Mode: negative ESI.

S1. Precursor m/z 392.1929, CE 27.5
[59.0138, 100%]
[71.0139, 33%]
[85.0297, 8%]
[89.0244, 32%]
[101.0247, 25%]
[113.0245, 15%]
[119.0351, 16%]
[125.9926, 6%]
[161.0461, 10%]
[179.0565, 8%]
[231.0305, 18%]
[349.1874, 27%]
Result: Ion C17H30NO9-, likely [M-H]- of C17H31NO9; structure open. Likely class: Fatty Acyls.
Annotated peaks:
m/z 59.0138 C2H3O2-
m/z 71.0139 C3H3O2-
m/z 85.0297 C4H5O2-
m/z 89.0244 C3H5O3-
m/z 101.0247 C4H5O3-
m/z 113.0245 C5H5O3-
m/z 119.0351 C4H7O4-
m/z 161.0461 C6H9O5-
m/z 179.0565 C6H11O6-
m/z 349.1874 C16H29O8-

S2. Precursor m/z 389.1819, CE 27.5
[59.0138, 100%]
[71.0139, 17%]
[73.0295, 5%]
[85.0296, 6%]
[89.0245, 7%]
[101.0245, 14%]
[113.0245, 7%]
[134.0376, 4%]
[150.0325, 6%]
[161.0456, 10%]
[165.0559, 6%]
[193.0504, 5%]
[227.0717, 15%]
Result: Composition C18H29O9-; not identified further.
Annotated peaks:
m/z 59.0138 C2H3O2-
m/z 71.0139 C3H3O2-
m/z 73.0295 C3H5O2-
m/z 85.0296 C4H5O2-
m/z 89.0245 C3H5O3-
m/z 101.0245 C4H5O3-
m/z 113.0245 C5H5O3-
m/z 161.0456 C6H9O5-
m/z 165.0559 C9H9O3-
m/z 193.0504 C10H9O4-

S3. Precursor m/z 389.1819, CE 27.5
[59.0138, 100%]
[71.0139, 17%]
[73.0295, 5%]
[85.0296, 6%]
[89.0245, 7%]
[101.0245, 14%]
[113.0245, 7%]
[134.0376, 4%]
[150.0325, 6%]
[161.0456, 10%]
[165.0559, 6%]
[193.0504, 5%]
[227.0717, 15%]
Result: Composition C18H29O9-; not identified further.
Annotated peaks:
m/z 59.0138 C2H3O2-
m/z 71.0139 C3H3O2-
m/z 73.0295 C3H5O2-
m/z 85.0296 C4H5O2-
m/z 89.0245 C3H5O3-
m/z 101.0245 C4H5O3-
m/z 113.0245 C5H5O3-
m/z 161.0456 C6H9O5-
m/z 165.0559 C9H9O3-
m/z 193.0504 C10H9O4-

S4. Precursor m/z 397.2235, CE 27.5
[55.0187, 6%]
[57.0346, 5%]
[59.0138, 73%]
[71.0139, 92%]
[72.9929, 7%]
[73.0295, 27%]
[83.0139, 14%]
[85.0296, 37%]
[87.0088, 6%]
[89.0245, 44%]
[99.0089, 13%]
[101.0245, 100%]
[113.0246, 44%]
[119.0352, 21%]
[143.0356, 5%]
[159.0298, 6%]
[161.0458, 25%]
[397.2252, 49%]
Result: Ion C21H33O7-, likely [M-H]- of C21H34O7; structure open.
Annotated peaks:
m/z 55.0187 C3H3O-
m/z 57.0346 C3H5O-
m/z 59.0138 C2H3O2-
m/z 71.0139 C3H3O2-
m/z 72.9929 C2HO3-
m/z 73.0295 C3H5O2-
m/z 83.0139 C4H3O2-
m/z 85.0296 C4H5O2-
m/z 87.0088 C3H3O3-
m/z 89.0245 C3H5O3-
m/z 99.0089 C4H3O3-
m/z 101.0245 C4H5O3-
m/z 113.0246 C5H5O3-
m/z 119.0352 C4H7O4-
m/z 143.0356 C6H7O4-
m/z 159.0298 C6H7O5-
m/z 161.0458 C6H9O5-
m/z 397.2252 C21H33O7- precursor

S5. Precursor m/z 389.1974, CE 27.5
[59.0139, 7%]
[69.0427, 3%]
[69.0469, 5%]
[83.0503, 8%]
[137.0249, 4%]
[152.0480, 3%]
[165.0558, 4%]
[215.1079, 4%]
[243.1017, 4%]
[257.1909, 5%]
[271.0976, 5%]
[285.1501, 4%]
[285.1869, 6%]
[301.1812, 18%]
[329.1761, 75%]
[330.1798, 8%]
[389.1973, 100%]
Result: Composition C22H29O6-; not identified further.
Annotated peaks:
m/z 59.0139 C2H3O2-
m/z 83.0503 C5H7O-
m/z 137.0249 C7H5O3-
m/z 165.0558 C9H9O3-
m/z 215.1079 C14H15O2-
m/z 257.1909 C18H25O-
m/z 271.0976 C16H15O4-
m/z 285.1501 C18H21O3-
m/z 285.1869 C19H25O2-
m/z 301.1812 C19H25O3-
m/z 329.1761 C20H25O4-
m/z 389.1973 C22H29O6- precursor

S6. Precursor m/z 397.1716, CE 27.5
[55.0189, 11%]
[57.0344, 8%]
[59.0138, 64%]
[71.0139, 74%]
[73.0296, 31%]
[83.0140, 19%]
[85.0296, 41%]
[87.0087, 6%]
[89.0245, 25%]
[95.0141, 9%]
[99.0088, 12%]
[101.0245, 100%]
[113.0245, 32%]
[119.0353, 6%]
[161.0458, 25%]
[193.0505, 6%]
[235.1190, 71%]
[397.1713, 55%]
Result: Composition C16H29O11-; not identified further.
Annotated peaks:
m/z 55.0189 C3H3O-
m/z 57.0344 C3H5O-
m/z 59.0138 C2H3O2-
m/z 71.0139 C3H3O2-
m/z 73.0296 C3H5O2-
m/z 83.0140 C4H3O2-
m/z 85.0296 C4H5O2-
m/z 87.0087 C3H3O3-
m/z 89.0245 C3H5O3-
m/z 95.0141 C5H3O2-
m/z 99.0088 C4H3O3-
m/z 101.0245 C4H5O3-
m/z 113.0245 C5H5O3-
m/z 119.0353 C4H7O4-
m/z 161.0458 C6H9O5-
m/z 193.0505 C10H9O4-
m/z 235.1190 C10H19O6-
m/z 397.1713 C16H29O11- precursor

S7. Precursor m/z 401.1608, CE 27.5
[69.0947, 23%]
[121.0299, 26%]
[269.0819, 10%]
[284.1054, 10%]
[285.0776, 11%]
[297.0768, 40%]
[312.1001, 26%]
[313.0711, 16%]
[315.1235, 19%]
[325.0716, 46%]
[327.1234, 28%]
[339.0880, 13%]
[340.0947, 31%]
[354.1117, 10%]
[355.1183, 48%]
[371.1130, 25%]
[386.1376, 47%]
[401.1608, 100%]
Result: Composition C22H25O7-; not identified further.
Annotated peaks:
m/z 121.0299 C7H5O2-
m/z 269.0819 C16H13O4-
m/z 284.1054 C17H16O4-•
m/z 285.0776 C16H13O5-
m/z 297.0768 C17H13O5-
m/z 312.1001 C18H16O5-•
m/z 315.1235 C18H19O5-
m/z 327.1234 C19H19O5-
m/z 339.0880 C19H15O6-
m/z 354.1117 C20H18O6-•
m/z 355.1183 C20H19O6-
m/z 386.1376 C21H22O7-•
m/z 401.1608 C22H25O7- precursor

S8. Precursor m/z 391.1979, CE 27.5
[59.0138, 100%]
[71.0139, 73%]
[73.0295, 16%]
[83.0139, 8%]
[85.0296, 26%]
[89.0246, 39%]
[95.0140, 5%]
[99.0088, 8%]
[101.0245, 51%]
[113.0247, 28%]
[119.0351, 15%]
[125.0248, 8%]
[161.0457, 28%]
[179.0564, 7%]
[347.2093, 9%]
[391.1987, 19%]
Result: Ion C18H31O9-, likely [M-H]- of C18H32O9; structure open. Likely class: Prenol lipids.
Annotated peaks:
m/z 59.0138 C2H3O2-
m/z 71.0139 C3H3O2-
m/z 73.0295 C3H5O2-
m/z 83.0139 C4H3O2-
m/z 85.0296 C4H5O2-
m/z 89.0246 C3H5O3-
m/z 95.0140 C5H3O2-
m/z 99.0088 C4H3O3-
m/z 101.0245 C4H5O3-
m/z 113.0247 C5H5O3-
m/z 119.0351 C4H7O4-
m/z 125.0248 C6H5O3-
m/z 161.0457 C6H9O5-
m/z 179.0564 C6H11O6-
m/z 391.1987 C18H31O9- precursor

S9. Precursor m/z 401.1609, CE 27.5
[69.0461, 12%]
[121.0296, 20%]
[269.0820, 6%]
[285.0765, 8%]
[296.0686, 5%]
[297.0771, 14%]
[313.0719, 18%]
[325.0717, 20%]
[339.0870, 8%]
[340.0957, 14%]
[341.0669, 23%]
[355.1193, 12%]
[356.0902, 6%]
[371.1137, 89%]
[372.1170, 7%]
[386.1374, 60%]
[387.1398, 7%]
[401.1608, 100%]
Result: Ion C22H25O7-, likely [M-H]- of C22H26O7; structure open.
Annotated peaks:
m/z 121.0296 C7H5O2-
m/z 269.0820 C16H13O4-
m/z 285.0765 C16H13O5-
m/z 297.0771 C17H13O5-
m/z 313.0719 C17H13O6-
m/z 339.0870 C19H15O6-
m/z 340.0957 C19H16O6-•
m/z 355.1193 C20H19O6-
m/z 371.1137 C20H19O7-
m/z 386.1374 C21H22O7-•
m/z 401.1608 C22H25O7- precursor

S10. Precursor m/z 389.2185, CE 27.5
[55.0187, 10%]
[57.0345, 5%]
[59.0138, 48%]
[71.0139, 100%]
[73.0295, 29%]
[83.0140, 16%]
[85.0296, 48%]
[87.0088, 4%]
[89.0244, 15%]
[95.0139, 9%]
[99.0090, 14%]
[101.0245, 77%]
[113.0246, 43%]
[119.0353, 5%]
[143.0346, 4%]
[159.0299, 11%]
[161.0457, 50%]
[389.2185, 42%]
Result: Ion C19H33O8-, likely [M-H]- of C19H34O8; structure open. Likely class: Prenol lipids.
Annotated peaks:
m/z 55.0187 C3H3O-
m/z 57.0345 C3H5O-
m/z 59.0138 C2H3O2-
m/z 71.0139 C3H3O2-
m/z 73.0295 C3H5O2-
m/z 83.0140 C4H3O2-
m/z 85.0296 C4H5O2-
m/z 87.0088 C3H3O3-
m/z 89.0244 C3H5O3-
m/z 95.0139 C5H3O2-
m/z 99.0090 C4H3O3-
m/z 101.0245 C4H5O3-
m/z 113.0246 C5H5O3-
m/z 119.0353 C4H7O4-
m/z 143.0346 C6H7O4-
m/z 159.0299 C6H7O5-
m/z 161.0457 C6H9O5-
m/z 389.2185 C19H33O8- precursor

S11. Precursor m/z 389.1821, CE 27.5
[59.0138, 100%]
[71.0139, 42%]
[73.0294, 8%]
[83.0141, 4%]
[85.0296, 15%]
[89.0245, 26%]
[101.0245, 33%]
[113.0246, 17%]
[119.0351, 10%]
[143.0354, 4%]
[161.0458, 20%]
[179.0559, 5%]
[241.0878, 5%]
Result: Ion C18H29O9-, likely [M-H]- of C18H30O9; structure open.
Annotated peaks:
m/z 59.0138 C2H3O2-
m/z 71.0139 C3H3O2-
m/z 73.0294 C3H5O2-
m/z 83.0141 C4H3O2-
m/z 85.0296 C4H5O2-
m/z 89.0245 C3H5O3-
m/z 101.0245 C4H5O3-
m/z 113.0246 C5H5O3-
m/z 119.0351 C4H7O4-
m/z 143.0354 C6H7O4-
m/z 161.0458 C6H9O5-
m/z 179.0559 C6H11O6-
m/z 241.0878 C15H13O3-

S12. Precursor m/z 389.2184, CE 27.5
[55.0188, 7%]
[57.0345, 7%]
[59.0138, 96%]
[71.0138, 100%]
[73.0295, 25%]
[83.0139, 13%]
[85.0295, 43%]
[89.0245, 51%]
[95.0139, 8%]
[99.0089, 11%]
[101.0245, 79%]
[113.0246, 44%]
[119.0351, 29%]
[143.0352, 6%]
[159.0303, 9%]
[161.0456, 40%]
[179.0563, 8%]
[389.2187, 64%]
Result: Ion C19H33O8-, likely [M-H]- of C19H34O8; structure open.
Annotated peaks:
m/z 55.0188 C3H3O-
m/z 57.0345 C3H5O-
m/z 59.0138 C2H3O2-
m/z 71.0138 C3H3O2-
m/z 73.0295 C3H5O2-
m/z 83.0139 C4H3O2-
m/z 85.0295 C4H5O2-
m/z 89.0245 C3H5O3-
m/z 95.0139 C5H3O2-
m/z 99.0089 C4H3O3-
m/z 101.0245 C4H5O3-
m/z 113.0246 C5H5O3-
m/z 119.0351 C4H7O4-
m/z 143.0352 C6H7O4-
m/z 159.0303 C6H7O5-
m/z 161.0456 C6H9O5-
m/z 179.0563 C6H11O6-
m/z 389.2187 C19H33O8- precursor

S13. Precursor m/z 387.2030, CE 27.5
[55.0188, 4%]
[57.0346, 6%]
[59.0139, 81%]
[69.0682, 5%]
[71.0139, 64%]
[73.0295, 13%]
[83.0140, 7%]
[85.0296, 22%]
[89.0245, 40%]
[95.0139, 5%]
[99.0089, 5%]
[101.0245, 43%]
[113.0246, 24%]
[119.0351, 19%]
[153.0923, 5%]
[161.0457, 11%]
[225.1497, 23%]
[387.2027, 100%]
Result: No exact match. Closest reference: 2-(6-hydroxy-2,6-dimethylocta-2,7-dienoxy)-6-(hydroxymethyl)oxane-3,4,5-triol, C=CC(C)(O)CCC=C(C)COC1OC(CO)C(O)C(O)C1O ([M-H]- 331.1762), shifted by +56.0262 (+C3H4O). Formula C19H32O8, [M-H]-.
Annotated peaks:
m/z 55.0188 C3H3O-
m/z 57.0346 C3H5O-
m/z 59.0139 C2H3O2-
m/z 71.0139 C3H3O2-
m/z 73.0295 C3H5O2-
m/z 83.0140 C4H3O2-
m/z 85.0296 C4H5O2-
m/z 89.0245 C3H5O3-
m/z 95.0139 C5H3O2-
m/z 99.0089 C4H3O3-
m/z 101.0245 C4H5O3-
m/z 113.0246 C5H5O3-
m/z 119.0351 C4H7O4-
m/z 161.0457 C6H9O5-
m/z 225.1497 C13H21O3-
m/z 387.2027 C19H31O8- precursor

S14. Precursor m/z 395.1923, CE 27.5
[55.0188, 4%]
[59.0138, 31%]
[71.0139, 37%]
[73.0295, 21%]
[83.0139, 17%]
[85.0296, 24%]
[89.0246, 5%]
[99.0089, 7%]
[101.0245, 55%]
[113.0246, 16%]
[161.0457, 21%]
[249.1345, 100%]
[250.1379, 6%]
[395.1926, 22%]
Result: Composition C17H31O10-; not identified further.
Annotated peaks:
m/z 55.0188 C3H3O-
m/z 59.0138 C2H3O2-
m/z 71.0139 C3H3O2-
m/z 73.0295 C3H5O2-
m/z 83.0139 C4H3O2-
m/z 85.0296 C4H5O2-
m/z 89.0246 C3H5O3-
m/z 99.0089 C4H3O3-
m/z 101.0245 C4H5O3-
m/z 113.0246 C5H5O3-
m/z 161.0457 C6H9O5-
m/z 249.1345 C11H21O6-
m/z 395.1926 C17H31O10- precursor

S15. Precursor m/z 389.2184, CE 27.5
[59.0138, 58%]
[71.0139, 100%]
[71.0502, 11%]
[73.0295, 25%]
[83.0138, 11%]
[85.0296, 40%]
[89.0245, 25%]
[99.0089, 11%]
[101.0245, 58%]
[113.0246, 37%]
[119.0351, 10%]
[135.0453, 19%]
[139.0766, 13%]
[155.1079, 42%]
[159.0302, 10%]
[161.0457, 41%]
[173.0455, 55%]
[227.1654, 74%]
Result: Composition C19H33O8-; not identified further. Likely class: Prenol lipids.
Annotated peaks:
m/z 59.0138 C2H3O2-
m/z 71.0139 C3H3O2-
m/z 71.0502 C4H7O-
m/z 73.0295 C3H5O2-
m/z 83.0138 C4H3O2-
m/z 85.0296 C4H5O2-
m/z 89.0245 C3H5O3-
m/z 99.0089 C4H3O3-
m/z 101.0245 C4H5O3-
m/z 113.0246 C5H5O3-
m/z 119.0351 C4H7O4-
m/z 135.0453 C8H7O2-
m/z 139.0766 C8H11O2-
m/z 155.1079 C9H15O2-
m/z 159.0302 C6H7O5-
m/z 161.0457 C6H9O5-
m/z 173.0455 C7H9O5-
m/z 227.1654 C13H23O3-

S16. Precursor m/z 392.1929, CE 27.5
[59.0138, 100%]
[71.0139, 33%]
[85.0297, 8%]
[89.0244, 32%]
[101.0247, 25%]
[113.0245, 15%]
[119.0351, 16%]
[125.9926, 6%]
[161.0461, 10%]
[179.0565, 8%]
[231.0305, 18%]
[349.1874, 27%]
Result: Ion C17H30NO9-, likely [M-H]- of C17H31NO9; structure open.
Annotated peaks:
m/z 59.0138 C2H3O2-
m/z 71.0139 C3H3O2-
m/z 85.0297 C4H5O2-
m/z 89.0244 C3H5O3-
m/z 101.0247 C4H5O3-
m/z 113.0245 C5H5O3-
m/z 119.0351 C4H7O4-
m/z 161.0461 C6H9O5-
m/z 179.0565 C6H11O6-
m/z 349.1874 C16H29O8-

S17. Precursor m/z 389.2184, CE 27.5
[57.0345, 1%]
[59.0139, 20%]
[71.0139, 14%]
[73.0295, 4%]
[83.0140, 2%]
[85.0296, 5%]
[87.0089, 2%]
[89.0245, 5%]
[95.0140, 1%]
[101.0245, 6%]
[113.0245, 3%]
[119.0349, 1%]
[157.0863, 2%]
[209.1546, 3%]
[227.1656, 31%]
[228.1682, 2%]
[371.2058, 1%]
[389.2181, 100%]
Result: Ion C19H33O8-, likely [M-H]- of C19H34O8; structure open.
Annotated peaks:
m/z 57.0345 C3H5O-
m/z 59.0139 C2H3O2-
m/z 71.0139 C3H3O2-
m/z 73.0295 C3H5O2-
m/z 83.0140 C4H3O2-
m/z 85.0296 C4H5O2-
m/z 87.0089 C3H3O3-
m/z 89.0245 C3H5O3-
m/z 95.0140 C5H3O2-
m/z 101.0245 C4H5O3-
m/z 113.0245 C5H5O3-
m/z 119.0349 C4H7O4-
m/z 157.0863 C8H13O3-
m/z 209.1546 C13H21O2-
m/z 227.1656 C13H23O3-
m/z 389.2181 C19H33O8- precursor

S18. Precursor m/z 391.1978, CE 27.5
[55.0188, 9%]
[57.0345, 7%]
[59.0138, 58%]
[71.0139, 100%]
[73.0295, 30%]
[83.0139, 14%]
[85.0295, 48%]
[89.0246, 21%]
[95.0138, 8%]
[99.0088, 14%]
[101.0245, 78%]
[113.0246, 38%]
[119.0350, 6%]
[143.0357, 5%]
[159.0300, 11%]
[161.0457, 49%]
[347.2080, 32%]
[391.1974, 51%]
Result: Ion C18H31O9-, likely [M-H]- of C18H32O9; structure open. Likely class: Prenol lipids.
Annotated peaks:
m/z 55.0188 C3H3O-
m/z 57.0345 C3H5O-
m/z 59.0138 C2H3O2-
m/z 71.0139 C3H3O2-
m/z 73.0295 C3H5O2-
m/z 83.0139 C4H3O2-
m/z 85.0295 C4H5O2-
m/z 89.0246 C3H5O3-
m/z 95.0138 C5H3O2-
m/z 99.0088 C4H3O3-
m/z 101.0245 C4H5O3-
m/z 113.0246 C5H5O3-
m/z 119.0350 C4H7O4-
m/z 143.0357 C6H7O4-
m/z 159.0300 C6H7O5-
m/z 161.0457 C6H9O5-
m/z 347.2080 C17H31O7-
m/z 391.1974 C18H31O9- precursor

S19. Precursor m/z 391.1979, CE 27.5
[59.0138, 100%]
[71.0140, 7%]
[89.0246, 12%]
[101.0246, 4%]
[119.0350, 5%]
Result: Composition C18H31O9-; not identified further. Likely class: Fatty Acyls.
Annotated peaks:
m/z 59.0138 C2H3O2-
m/z 71.0140 C3H3O2-
m/z 89.0246 C3H5O3-
m/z 101.0246 C4H5O3-
m/z 119.0350 C4H7O4-

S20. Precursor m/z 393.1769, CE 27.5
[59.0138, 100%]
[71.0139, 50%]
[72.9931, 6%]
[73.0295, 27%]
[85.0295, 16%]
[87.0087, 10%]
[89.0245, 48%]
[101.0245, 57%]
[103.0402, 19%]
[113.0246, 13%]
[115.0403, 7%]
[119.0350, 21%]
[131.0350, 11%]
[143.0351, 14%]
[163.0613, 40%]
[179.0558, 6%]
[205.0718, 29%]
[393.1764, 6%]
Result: Composition C17H29O10-; not identified further. Likely class: Fatty Acyls.
Annotated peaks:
m/z 59.0138 C2H3O2-
m/z 71.0139 C3H3O2-
m/z 72.9931 C2HO3-
m/z 73.0295 C3H5O2-
m/z 85.0295 C4H5O2-
m/z 87.0087 C3H3O3-
m/z 89.0245 C3H5O3-
m/z 101.0245 C4H5O3-
m/z 103.0402 C4H7O3-
m/z 113.0246 C5H5O3-
m/z 115.0403 C5H7O3-
m/z 119.0350 C4H7O4-
m/z 131.0350 C5H7O4-
m/z 143.0351 C6H7O4-
m/z 163.0613 C6H11O5-
m/z 179.0558 C6H11O6-
m/z 205.0718 C8H13O6-
m/z 393.1764 C17H29O10- precursor

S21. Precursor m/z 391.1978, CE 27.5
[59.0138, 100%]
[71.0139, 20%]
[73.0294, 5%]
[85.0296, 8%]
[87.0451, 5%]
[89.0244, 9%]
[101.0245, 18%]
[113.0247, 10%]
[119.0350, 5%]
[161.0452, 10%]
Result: Composition C18H31O9-; not identified further.
Annotated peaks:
m/z 59.0138 C2H3O2-
m/z 71.0139 C3H3O2-
m/z 73.0294 C3H5O2-
m/z 85.0296 C4H5O2-
m/z 87.0451 C4H7O2-
m/z 89.0244 C3H5O3-
m/z 101.0245 C4H5O3-
m/z 113.0247 C5H5O3-
m/z 119.0350 C4H7O4-
m/z 161.0452 C6H9O5-

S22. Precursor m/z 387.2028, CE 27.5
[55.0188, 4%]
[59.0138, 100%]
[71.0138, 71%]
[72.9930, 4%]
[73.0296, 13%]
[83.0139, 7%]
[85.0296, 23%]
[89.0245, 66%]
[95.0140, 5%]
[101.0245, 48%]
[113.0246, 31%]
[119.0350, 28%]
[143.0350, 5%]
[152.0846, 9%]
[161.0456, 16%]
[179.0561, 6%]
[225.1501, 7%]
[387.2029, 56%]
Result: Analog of 2-(6-hydroxy-2,6-dimethylocta-2,7-dienoxy)-6-(hydroxymethyl)oxane-3,4,5-triol (C=CC(C)(O)CCC=C(C)COC1OC(CO)C(O)C(O)C1O); mass difference +56.0262, +C3H4O. Formula C19H32O8, [M-H]-.
Annotated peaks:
m/z 55.0188 C3H3O-
m/z 59.0138 C2H3O2-
m/z 71.0138 C3H3O2-
m/z 72.9930 C2HO3-
m/z 73.0296 C3H5O2-
m/z 83.0139 C4H3O2-
m/z 85.0296 C4H5O2-
m/z 89.0245 C3H5O3-
m/z 95.0140 C5H3O2-
m/z 101.0245 C4H5O3-
m/z 113.0246 C5H5O3-
m/z 119.0350 C4H7O4-
m/z 143.0350 C6H7O4-
m/z 161.0456 C6H9O5-
m/z 225.1501 C13H21O3-
m/z 387.2029 C19H31O8- precursor

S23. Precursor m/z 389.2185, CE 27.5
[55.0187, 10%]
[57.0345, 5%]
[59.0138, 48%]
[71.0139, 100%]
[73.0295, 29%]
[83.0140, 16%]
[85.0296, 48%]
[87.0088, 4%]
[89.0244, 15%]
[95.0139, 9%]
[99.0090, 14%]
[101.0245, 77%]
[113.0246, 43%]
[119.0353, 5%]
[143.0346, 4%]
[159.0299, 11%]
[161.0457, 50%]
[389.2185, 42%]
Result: Ion C19H33O8-, likely [M-H]- of C19H34O8; structure open.
Annotated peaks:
m/z 55.0187 C3H3O-
m/z 57.0345 C3H5O-
m/z 59.0138 C2H3O2-
m/z 71.0139 C3H3O2-
m/z 73.0295 C3H5O2-
m/z 83.0140 C4H3O2-
m/z 85.0296 C4H5O2-
m/z 87.0088 C3H3O3-
m/z 89.0244 C3H5O3-
m/z 95.0139 C5H3O2-
m/z 99.0090 C4H3O3-
m/z 101.0245 C4H5O3-
m/z 113.0246 C5H5O3-
m/z 119.0353 C4H7O4-
m/z 143.0346 C6H7O4-
m/z 159.0299 C6H7O5-
m/z 161.0457 C6H9O5-
m/z 389.2185 C19H33O8- precursor

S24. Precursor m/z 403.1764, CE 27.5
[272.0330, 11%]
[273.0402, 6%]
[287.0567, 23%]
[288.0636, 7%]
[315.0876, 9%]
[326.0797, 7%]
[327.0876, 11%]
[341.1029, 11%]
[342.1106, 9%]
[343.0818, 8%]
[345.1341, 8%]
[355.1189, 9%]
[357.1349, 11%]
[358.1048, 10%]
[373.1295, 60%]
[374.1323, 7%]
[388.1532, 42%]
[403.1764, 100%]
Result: Ion C22H27O7-, likely [M-H]- of C22H28O7; structure open.
Annotated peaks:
m/z 272.0330 C14H8O6-•
m/z 273.0402 C14H9O6-
m/z 287.0567 C15H11O6-
m/z 288.0636 C15H12O6-•
m/z 315.0876 C17H15O6-
m/z 341.1029 C19H17O6-
m/z 342.1106 C19H18O6-•
m/z 345.1341 C19H21O6-
m/z 355.1189 C20H19O6-
m/z 357.1349 C20H21O6-
m/z 373.1295 C20H21O7-
m/z 388.1532 C21H24O7-•
m/z 403.1764 C22H27O7- precursor

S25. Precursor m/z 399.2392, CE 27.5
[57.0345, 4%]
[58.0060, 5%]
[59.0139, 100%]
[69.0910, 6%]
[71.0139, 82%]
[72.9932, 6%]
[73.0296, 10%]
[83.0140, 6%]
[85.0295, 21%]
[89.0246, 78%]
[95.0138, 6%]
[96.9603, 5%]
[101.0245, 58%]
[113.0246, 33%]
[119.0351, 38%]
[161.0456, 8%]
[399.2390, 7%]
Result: Ion C21H35O7-, likely [M-H]- of C21H36O7; structure open.
Annotated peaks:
m/z 57.0345 C3H5O-
m/z 59.0139 C2H3O2-
m/z 71.0139 C3H3O2-
m/z 72.9932 C2HO3-
m/z 73.0296 C3H5O2-
m/z 83.0140 C4H3O2-
m/z 85.0295 C4H5O2-
m/z 89.0246 C3H5O3-
m/z 95.0138 C5H3O2-
m/z 101.0245 C4H5O3-
m/z 113.0246 C5H5O3-
m/z 119.0351 C4H7O4-
m/z 161.0456 C6H9O5-
m/z 399.2390 C21H35O7- precursor

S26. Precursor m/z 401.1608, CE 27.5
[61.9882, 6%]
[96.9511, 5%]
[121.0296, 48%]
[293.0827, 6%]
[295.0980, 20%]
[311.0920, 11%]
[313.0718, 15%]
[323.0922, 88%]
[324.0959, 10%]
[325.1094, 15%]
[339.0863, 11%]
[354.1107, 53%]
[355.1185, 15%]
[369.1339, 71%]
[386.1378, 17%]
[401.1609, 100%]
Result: Ion C22H25O7-, likely [M-H]- of C22H26O7; structure open.
Structure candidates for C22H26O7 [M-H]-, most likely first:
30% Cinerin C, C=CCC1=CC2(OC)C(C)C(c3cc(OC)c4c(c3)OCO4)C(OC)(C1=O)C2O
4% C=CCC12C=C(OC)C(=O)C(OC)(C(c3cc(OC)c4c(c3)OCO4)C1C)C2O
4% COc1cc2c(c(OC)c1OC)-c1c(cc3c(c1O)OCO3)CC(C)C(C)(O)C2
4% binankadsurin A, COc1cc2c(c(O)c1OC)-c1c(cc3c(c1OC)OCO3)C(O)C(C)C(C)C2
58% not listed
Annotated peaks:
m/z 121.0296 C7H5O2-
m/z 295.0980 C18H15O4-
m/z 311.0920 C18H15O5-
m/z 313.0718 C17H13O6-
m/z 323.0922 C19H15O5-
m/z 325.1094 C19H17O5-
m/z 354.1107 C20H18O6-•
m/z 355.1185 C20H19O6-
m/z 369.1339 C21H21O6-
m/z 386.1378 C21H22O7-•
m/z 401.1609 C22H25O7- precursor

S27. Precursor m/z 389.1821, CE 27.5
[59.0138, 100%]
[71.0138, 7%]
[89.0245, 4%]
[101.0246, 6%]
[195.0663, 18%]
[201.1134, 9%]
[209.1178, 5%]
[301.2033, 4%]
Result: Formula only (level 4): ion C18H29O9-; adduct uncertain.
Annotated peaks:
m/z 59.0138 C2H3O2-
m/z 71.0138 C3H3O2-
m/z 89.0245 C3H5O3-
m/z 101.0246 C4H5O3-
m/z 195.0663 C10H11O4-
m/z 201.1134 C10H17O4-
m/z 209.1178 C12H17O3-
m/z 301.2033 C16H29O5-

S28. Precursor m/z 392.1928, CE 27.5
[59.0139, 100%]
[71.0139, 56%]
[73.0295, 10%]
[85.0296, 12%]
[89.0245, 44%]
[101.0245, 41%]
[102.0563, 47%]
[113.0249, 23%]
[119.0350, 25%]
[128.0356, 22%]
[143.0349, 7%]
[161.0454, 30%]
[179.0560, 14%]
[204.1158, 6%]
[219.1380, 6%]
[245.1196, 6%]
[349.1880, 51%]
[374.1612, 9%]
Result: Ion C17H30NO9-, likely [M-H]- of C17H31NO9; structure open.
Annotated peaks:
m/z 59.0139 C2H3O2-
m/z 71.0139 C3H3O2-
m/z 73.0295 C3H5O2-
m/z 85.0296 C4H5O2-
m/z 89.0245 C3H5O3-
m/z 101.0245 C4H5O3-
m/z 102.0563 C4H8NO2-
m/z 113.0249 C5H5O3-
m/z 119.0350 C4H7O4-
m/z 128.0356 C5H6NO3-
m/z 143.0349 C6H7O4-
m/z 161.0454 C6H9O5-
m/z 179.0560 C6H11O6-
m/z 245.1196 C15H17O3-
m/z 349.1880 C16H29O8-

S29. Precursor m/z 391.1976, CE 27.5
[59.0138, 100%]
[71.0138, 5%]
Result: Composition C18H31O9-; not identified further. Likely class: Fatty Acyls.
Annotated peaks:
m/z 59.0138 C2H3O2-
m/z 71.0138 C3H3O2-

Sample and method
Species named by the depositors: Schisandra chinensis
Mass spectrometer: Q Exactive
Study: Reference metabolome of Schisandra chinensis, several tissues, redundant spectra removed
